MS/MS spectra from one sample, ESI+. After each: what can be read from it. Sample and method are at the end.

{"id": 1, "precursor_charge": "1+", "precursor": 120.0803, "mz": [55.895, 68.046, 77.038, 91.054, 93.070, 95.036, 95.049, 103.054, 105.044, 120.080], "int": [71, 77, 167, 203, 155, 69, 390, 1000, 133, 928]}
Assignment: The ion is C8H10N+. May be an in-source fragment. Estimated probability 1.00. Observed at 8.2 min. CE 35.

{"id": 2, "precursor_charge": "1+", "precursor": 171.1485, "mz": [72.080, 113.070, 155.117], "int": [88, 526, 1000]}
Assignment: The ion is C9H19N2O+. Estimated probability 0.96. Observed at 8.2 min. CE 35.

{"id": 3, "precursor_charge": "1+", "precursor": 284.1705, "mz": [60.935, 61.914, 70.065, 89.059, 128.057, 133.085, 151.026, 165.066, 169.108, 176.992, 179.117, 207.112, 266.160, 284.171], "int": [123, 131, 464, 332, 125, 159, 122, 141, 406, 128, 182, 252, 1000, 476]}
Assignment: C12H22N5O3+; most likely C12H21N5O3 as [M+H]+. No structure assigned. Estimated probability 0.73. Observed at 7.7 min. CE 35.
Ranked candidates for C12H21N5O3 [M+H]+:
NC(N)=NCCCC(C=O)NC(=O)C1CCCN1C=O 0.18
none of these 0.82

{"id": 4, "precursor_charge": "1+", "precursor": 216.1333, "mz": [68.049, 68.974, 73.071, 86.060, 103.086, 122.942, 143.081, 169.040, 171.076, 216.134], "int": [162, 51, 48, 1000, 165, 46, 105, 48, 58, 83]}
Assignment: C9H18N3O3+; most likely C9H17N3O3 as [M+H]+. No structure assigned. Estimated probability 0.99. Observed at 8.3 min. CE 35.
Ranked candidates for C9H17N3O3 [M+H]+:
CCNC(=O)CNC(=O)C1CC(O)CN1 0.43
CN(C)C(=O)CNC(=O)C1CC(O)CN1 0.36
none of these 0.21

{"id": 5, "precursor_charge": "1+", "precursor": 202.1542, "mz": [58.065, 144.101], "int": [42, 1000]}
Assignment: The ion is C9H20N3O2+. Estimated probability 0.97. Observed at 8.3 min. CE 35.

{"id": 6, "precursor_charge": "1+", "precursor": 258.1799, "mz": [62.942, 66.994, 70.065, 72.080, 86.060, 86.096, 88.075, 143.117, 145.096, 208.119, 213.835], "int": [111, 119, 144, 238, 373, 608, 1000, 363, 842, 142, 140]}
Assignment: C12H24N3O3+; most likely C12H23N3O3 as [M+H]+. No structure assigned. Estimated probability 0.92. Observed at 7.9 min. CE 35.
Ranked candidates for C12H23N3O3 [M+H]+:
CC(C)CC(N)C(=O)NCC(=O)N1CCOCC1 (in silico) 0.14
2-amino-3-methyl-N-(2-morpholin-4-yl-2-oxoethyl)pentanamide, CCC(C)C(N)C(=O)NCC(=O)N1CCOCC1 0.04
none of these 0.82

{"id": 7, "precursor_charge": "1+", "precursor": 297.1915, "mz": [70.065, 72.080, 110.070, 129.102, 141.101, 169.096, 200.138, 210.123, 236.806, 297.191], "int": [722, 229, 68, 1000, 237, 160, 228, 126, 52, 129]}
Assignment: C14H25N4O3+; most likely C14H24N4O3 as [M+H]+. No structure assigned. Estimated probability 0.99. Observed at 7.8 min. CE 35.

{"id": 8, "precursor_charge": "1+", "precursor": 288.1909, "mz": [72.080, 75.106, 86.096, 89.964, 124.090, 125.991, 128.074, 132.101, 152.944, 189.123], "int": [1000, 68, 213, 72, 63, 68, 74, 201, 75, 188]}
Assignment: C13H26N3O4+; most likely C13H25N3O4 as [M+H]+. No structure assigned. Estimated probability 0.94. Observed at 7.8 min. CE 35.
Ranked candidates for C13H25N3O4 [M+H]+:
Val-Gly-Ile, CCC(C)C(NC(=O)CNC(=O)C(N)C(C)C)C(=O)O 0.36
Val-Gly-Leu, CC(C)CC(NC(=O)CNC(=O)C(N)C(C)C)C(=O)O 0.09
none of these 0.55

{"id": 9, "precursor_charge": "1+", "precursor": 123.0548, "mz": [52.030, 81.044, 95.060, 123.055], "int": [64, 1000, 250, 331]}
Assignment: C6H7N2O+; most likely C6H6N2O as [M+H]+. No structure assigned. Estimated probability 0.97. Observed at 8.0 min. CE 35.
Ranked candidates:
2-Acetylpyrazine, CC(=O)c1cnccn1 as [M+H]+ 0.08
imidazole propionate, O=C(O)CCc1c[nH]cn1 as [M+H-H2O]+ 0.07
1-pyrimidin-2-ylethenol, C=C(O)c1ncccn1 as [M+H]+ 0.03
none of these 0.82

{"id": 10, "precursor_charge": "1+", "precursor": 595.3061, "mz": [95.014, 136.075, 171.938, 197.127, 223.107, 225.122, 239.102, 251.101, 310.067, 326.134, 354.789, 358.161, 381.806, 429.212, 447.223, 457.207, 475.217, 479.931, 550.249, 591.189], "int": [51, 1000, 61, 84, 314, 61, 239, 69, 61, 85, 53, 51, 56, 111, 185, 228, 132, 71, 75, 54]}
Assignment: C27H43N6O9+; most likely C27H39N5O9 as [M+NH4]+. No structure assigned. Estimated probability 0.96. Observed at 7.7 min. CE 35.

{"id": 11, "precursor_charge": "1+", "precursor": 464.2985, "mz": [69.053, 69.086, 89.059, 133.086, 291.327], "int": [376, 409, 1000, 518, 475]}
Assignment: The ion is C26H42NO6+. Estimated probability 0.92. Observed at 7.6 min. CE 35.

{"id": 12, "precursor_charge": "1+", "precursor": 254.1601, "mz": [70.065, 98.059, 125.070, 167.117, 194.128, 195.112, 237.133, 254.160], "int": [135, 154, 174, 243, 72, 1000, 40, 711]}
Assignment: The ion is C11H20N5O2+. Class: Carboxylic acids and derivatives. Estimated probability 1.00. Observed at 8.1 min. CE 35.

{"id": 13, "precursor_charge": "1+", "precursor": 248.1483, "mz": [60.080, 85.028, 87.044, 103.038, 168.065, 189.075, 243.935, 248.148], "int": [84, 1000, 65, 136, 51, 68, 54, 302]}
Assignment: acylcarnitine; CAR 4:0;O; C11H21NO5; [M+H]+. Observed at 7.7 min. CE 35.

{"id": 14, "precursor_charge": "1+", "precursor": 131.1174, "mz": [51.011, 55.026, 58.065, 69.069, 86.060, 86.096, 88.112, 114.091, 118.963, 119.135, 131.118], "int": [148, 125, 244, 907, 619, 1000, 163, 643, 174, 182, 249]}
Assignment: C6H15N2O+; most likely C6H14N2O as [M+H]+. No structure assigned. Estimated probability 0.88. Observed at 7.8 min. CE 35.
Ranked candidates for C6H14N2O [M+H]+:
N-(5-aminopentyl)formamide, NCCCCCNC=O 0.34
none of these 0.66

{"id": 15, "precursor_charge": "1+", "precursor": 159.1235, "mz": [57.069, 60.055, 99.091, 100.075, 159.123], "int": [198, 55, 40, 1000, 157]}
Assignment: C6H15N4O+; most likely C6H14N4O as [M+H]+. No structure assigned. Estimated probability 0.99. Observed at 8.0 min. CE 35.

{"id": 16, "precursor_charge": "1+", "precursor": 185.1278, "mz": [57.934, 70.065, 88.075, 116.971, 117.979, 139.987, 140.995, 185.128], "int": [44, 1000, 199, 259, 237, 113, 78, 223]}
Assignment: C9H17N2O2+; most likely C9H16N2O2 as [M+H]+. No structure assigned. Estimated probability 0.95. Observed at 7.7 min. CE 35.
Ranked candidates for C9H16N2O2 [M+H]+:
morpholin-4-yl(pyrrolidin-2-yl)methanone, O=C(C1CCCN1)N1CCOCC1 0.28
none of these 0.72

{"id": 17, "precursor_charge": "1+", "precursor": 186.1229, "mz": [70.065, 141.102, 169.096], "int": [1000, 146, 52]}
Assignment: The ion is C8H16N3O2+. Estimated probability 1.00. Observed at 8.3 min. CE 35.

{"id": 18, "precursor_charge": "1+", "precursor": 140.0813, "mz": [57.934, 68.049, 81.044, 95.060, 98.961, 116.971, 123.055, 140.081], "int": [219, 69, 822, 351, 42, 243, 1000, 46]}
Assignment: The ion is C6H10N3O+. Estimated probability 1.00. Observed at 8.0 min. CE 35.

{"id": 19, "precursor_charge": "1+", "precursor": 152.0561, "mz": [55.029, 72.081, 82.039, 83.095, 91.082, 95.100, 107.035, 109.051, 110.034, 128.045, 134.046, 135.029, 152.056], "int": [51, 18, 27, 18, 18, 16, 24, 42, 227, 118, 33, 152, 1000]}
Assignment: guanine, C5H5N5O, [M+H]+, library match (level 2). SMILES Nc1nc(=O)c2[nH]cnc2[nH]1 Stereochemistry is not determined. Observed at 7.7 min. CE 35.

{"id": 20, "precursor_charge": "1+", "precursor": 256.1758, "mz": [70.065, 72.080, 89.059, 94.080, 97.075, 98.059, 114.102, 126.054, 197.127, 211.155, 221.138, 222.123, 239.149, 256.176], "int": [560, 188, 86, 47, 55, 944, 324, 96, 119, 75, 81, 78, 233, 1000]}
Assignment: C11H22N5O2+; most likely C11H21N5O2 as [M+H]+. No structure assigned. Estimated probability 0.99. Observed at 7.7 min. CE 35.
Ranked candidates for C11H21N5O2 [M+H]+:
NC(N)=NCCCCNC(=O)C1CCCN1C=O 0.34
none of these 0.66

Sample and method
Species: Homo sapiens
Instrument: Obitrap ID-X Tribrid
Sample: method: HILIC, positive ESI, metabolomics; decomposition stage: Skeletonised; clinical group: deceased body donor; material: tibial bone; time: 790 days post-mortem
Title: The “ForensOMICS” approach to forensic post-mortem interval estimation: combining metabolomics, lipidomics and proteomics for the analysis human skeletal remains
